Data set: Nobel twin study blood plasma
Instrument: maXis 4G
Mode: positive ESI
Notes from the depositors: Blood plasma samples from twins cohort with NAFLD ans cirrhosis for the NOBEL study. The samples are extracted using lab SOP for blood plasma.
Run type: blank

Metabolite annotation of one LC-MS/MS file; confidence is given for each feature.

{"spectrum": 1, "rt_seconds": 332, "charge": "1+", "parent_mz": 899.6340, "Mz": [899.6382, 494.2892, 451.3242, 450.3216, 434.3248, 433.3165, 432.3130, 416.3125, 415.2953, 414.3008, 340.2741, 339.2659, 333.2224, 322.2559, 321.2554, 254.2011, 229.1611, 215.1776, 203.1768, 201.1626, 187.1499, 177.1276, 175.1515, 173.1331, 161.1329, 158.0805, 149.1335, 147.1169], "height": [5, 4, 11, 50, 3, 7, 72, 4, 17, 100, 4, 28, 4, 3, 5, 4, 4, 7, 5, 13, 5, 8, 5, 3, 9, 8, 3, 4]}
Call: Ion formula C52H87N2O10+; adduct and structure open. Estimated probability 1.00.
Peaks: 158.0805: C7H12NO3+; 161.1329: C12H17+; 177.1276: C12H17O+; 201.1626: C15H21+; 321.2554: C24H33+; 339.2659: C24H35O+; 414.3008: C26H40NO3+; 415.2953: C25H39N2O3+; 432.3130: C29H40N2O+•; 450.3216: C26H44NO5+; 899.6382: C52H87N2O10+ (precursor)

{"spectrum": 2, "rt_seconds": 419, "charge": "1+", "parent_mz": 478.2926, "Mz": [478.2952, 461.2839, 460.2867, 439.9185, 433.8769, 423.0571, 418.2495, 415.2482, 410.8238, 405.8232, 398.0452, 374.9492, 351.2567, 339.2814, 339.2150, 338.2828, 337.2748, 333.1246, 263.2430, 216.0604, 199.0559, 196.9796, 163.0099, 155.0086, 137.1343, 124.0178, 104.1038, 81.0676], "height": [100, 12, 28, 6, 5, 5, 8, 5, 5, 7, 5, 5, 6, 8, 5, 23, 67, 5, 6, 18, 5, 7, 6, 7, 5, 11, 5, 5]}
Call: lysophosphatidylethanolamine; LPE 18:2; C23H44NO7P; [M+H]+. The chain is known only by its carbons and double bonds.

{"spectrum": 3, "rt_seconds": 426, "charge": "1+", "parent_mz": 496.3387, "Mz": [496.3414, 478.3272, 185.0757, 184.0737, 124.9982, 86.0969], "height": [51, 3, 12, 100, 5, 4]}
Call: [M+H]+ of LPC 16:0, C24H50NO7P; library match, given at the level the spectrum supports.
Peaks: 184.0737: C5H15NO4P+; 478.3272: C24H49NO6P+ (H2O lost); 496.3414: C24H51NO7P+ (precursor)

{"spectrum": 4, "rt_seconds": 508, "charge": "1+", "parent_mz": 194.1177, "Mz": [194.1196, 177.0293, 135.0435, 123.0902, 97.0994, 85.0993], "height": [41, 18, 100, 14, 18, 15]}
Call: Ion formula C11H16NO2+; adduct and structure open. Estimated probability 0.99.
Peaks: 135.0435: C8H7O2+ (C3H9N lost)

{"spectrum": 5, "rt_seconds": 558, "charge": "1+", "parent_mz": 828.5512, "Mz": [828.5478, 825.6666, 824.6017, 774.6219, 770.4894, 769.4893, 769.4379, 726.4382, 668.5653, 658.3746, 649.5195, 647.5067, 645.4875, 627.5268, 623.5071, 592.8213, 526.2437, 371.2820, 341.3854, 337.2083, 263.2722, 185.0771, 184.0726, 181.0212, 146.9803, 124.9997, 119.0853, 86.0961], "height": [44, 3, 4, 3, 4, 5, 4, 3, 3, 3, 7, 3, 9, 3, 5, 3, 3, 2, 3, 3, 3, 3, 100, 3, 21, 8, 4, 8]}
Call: Ion formula C46H80NNaO8P+; adduct and structure open. Another ion of the same compound would help confirm this. Estimated probability 0.98.
Peaks: 86.0961: C5H12N+; 146.9803: C2H5NaO4P+; 645.4875: C43H65O4+; 649.5195: C43H69O4+

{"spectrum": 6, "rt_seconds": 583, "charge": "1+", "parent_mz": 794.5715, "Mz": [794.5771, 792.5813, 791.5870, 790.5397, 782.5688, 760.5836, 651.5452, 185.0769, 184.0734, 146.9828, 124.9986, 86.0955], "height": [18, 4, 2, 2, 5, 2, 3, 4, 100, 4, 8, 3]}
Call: Likely formula C45H80NO8P ([M+H]+, ion C45H81NO8P+). Estimated probability 0.96.
Peaks: 124.9986: C2H6O4P+; 184.0734: C5H15NO4P+

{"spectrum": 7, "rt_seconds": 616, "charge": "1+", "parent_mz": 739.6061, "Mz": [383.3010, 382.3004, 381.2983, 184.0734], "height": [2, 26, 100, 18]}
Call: Ion formula C42H84NaO8+; adduct and structure open. Estimated probability 0.96.
Peaks: 184.0734: C9H12O4+•; 381.2983: C23H41O4+

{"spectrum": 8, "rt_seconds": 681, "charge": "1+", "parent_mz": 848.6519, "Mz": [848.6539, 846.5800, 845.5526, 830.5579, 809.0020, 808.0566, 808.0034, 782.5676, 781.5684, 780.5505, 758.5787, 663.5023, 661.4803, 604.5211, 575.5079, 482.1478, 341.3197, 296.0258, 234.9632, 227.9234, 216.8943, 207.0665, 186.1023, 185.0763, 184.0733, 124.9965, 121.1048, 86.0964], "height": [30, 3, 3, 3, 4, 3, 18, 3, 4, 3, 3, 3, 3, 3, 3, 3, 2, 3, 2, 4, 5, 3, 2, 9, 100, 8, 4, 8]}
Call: ether phosphatidylcholine; PC O-42:6; C50H90NO7P; [M+H]+.
Peaks: 86.0964: C5H12N+; 184.0733: C5H15NO4P+; 848.6539: C50H91NO7P+ (precursor)

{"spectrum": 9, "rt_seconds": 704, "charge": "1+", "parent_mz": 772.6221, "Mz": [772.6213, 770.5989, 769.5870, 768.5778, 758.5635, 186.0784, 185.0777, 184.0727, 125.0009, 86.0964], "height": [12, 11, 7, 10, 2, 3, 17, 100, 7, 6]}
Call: ether phosphatidylcholine; PC O-36:2; C44H86NO7P; [M+H]+.
Peaks: 86.0964: C5H12N+; 184.0727: C5H15NO4P+; 772.6213: C44H87NO7P+ (precursor)

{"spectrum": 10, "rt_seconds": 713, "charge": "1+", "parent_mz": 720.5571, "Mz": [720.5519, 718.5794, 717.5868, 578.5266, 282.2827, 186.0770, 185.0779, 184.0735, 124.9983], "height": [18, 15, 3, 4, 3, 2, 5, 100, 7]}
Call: Fragments are those of a phosphatidylcholine. Mass fits PC 31:0, C39H78NO8P, as [M+H]+.
Peaks: 184.0735: C5H15NO4P+; 720.5519: C39H79NO8P+ (precursor)

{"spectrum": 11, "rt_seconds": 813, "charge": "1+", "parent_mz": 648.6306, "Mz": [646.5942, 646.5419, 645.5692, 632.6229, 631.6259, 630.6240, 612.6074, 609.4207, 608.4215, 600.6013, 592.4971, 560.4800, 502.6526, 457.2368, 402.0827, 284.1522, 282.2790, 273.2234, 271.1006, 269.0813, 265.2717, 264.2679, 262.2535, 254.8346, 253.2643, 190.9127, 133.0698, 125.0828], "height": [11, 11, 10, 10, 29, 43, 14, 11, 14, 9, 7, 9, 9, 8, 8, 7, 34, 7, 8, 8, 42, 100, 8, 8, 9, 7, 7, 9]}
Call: Lipid: Cer 18:1;O2/24:1 (C42H81NO3, [M+H]+).
Peaks: 264.2679: C18H34N+; 282.2790: C18H36NO+; 612.6074: C42H78NO+ (2 H2O lost)
